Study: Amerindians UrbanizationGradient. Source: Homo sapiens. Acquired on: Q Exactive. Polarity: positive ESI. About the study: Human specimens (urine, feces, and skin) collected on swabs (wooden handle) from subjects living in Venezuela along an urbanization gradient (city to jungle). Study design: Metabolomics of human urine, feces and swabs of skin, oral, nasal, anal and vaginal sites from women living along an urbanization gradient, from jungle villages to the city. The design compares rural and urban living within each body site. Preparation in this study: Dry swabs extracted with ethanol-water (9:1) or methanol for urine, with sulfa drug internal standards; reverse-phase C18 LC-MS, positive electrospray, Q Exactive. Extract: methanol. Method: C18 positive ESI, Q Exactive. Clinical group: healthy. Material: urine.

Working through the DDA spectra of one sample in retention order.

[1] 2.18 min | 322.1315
peak 95.0856 I=207 = C7H11+
peak 109.1013 I=157 = C8H13+
peak 119.0857 I=678 = C9H11+
peak 120.0810 I=436 = C8H10N+
peak 137.0963 I=1000 = C9H13O+ (C4H11NO5S lost)
peak 147.0805 I=171 = C10H11O+ (C3H13NO5S lost)
peak 155.1068 I=190 = C9H15O2+ (C4H9NO4S lost)
peak 165.0912 I=536 = C10H13O2+ (C3H11NO4S lost)
peak 166.0859 I=230 = C9H12NO2+ (C4H12O4S lost)
peak 173.0632 I=141 = C8H13O2S+ (C5H11NO4 lost)
peak 183.1017 I=406 = C10H15O3+ (C3H9NO3S lost)
peak 201.1122 I=529 = C10H17O4+ (C3H7NO2S lost)
peak 215.0739 I=340 = C10H15O3S+ (C3H9NO3 lost)
peak 240.1057 I=244 = C12H18NO2S+ (CH6O4 lost)
peak 276.1262 I=215 = C12H22NO4S+ (CH2O2 lost)
peak 286.1103 I=293 = C13H20NO4S+ (2 H2O lost)
peak 305.1049 I=367 = C13H21O6S+ (NH3 lost)
peak 322.1321 I=399 = precursor
What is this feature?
Likely formula C13H23NO6S ([M+H]+, ion C13H24NO6S+). (p = 0.99).
Possible structures for C13H23NO6S [M+H]+ (probability): NC(CSC(CCCCCCC(=O)O)CC(=O)O)C(=O)O (in silico): 0.13; not listed: 0.87

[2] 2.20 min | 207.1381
peak 67.0547 I=142 = C5H7+ (C8H12O2 lost)
peak 84.9599 I=154
peak 90.0551 I=479
peak 91.0543 I=546 = C7H7+ (C6H12O2 lost)
peak 95.0856 I=1000 = C7H11+ (C6H8O2 lost)
peak 107.0856 I=147 = C8H11+ (C5H8O2 lost)
peak 119.0857 I=236 = C9H11+ (C4H8O2 lost)
peak 121.1013 I=137 = C9H13+ (C4H6O2 lost)
peak 123.0805 I=594 = C8H11O+ (C5H8O lost)
peak 131.0493 I=206
peak 147.1171 I=168 = C11H15+ (C2H4O2 lost)
peak 149.0963 I=500 = C10H13O+ (C3H6O lost)
peak 161.1328 I=202 = C12H17+ (CH2O2 lost)
peak 165.1026 I=284
peak 189.0923 I=148
peak 189.1275 I=222 = C13H17O+ (H2O lost)
peak 190.0500 I=131
peak 207.1381 I=250 = precursor
What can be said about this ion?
Composition C13H19O2+; not identified further. (p = 0.99)

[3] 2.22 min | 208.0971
peak 84.9599 I=78
peak 90.0551 I=988 = C3H8NO2+ (C8H6O lost)
peak 91.0543 I=1000 = C7H7+ (C4H7NO3 lost)
peak 92.0576 I=31
peak 95.0856 I=107 = C7H11+ (C4H3NO3 lost)
peak 119.0856 I=31
peak 120.0809 I=140 = C8H10N+ (C3H4O3 lost)
peak 123.0805 I=66 = C8H11O+ (C3H3NO2 lost)
peak 143.9969 I=32
peak 148.0756 I=47 = C9H10NO+ (C2H4O2 lost)
peak 149.0963 I=72 = C10H13O+ (CHNO2 lost)
peak 162.0912 I=51 = C10H12NO+ (CH2O2 lost)
peak 165.1026 I=94
peak 166.0501 I=40
peak 166.0864 I=33
peak 189.1273 I=29
peak 190.0500 I=63
peak 190.0854 I=29
Identity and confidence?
Likely formula C11H13NO3 ([M+H]+, ion C11H14NO3+). (p = 0.98).
Possible structures for C11H13NO3 [M+H]+ (probability): phenylacetylalanine, CC(NC(=O)Cc1ccccc1)C(=O)O: 0.20; not listed: 0.80
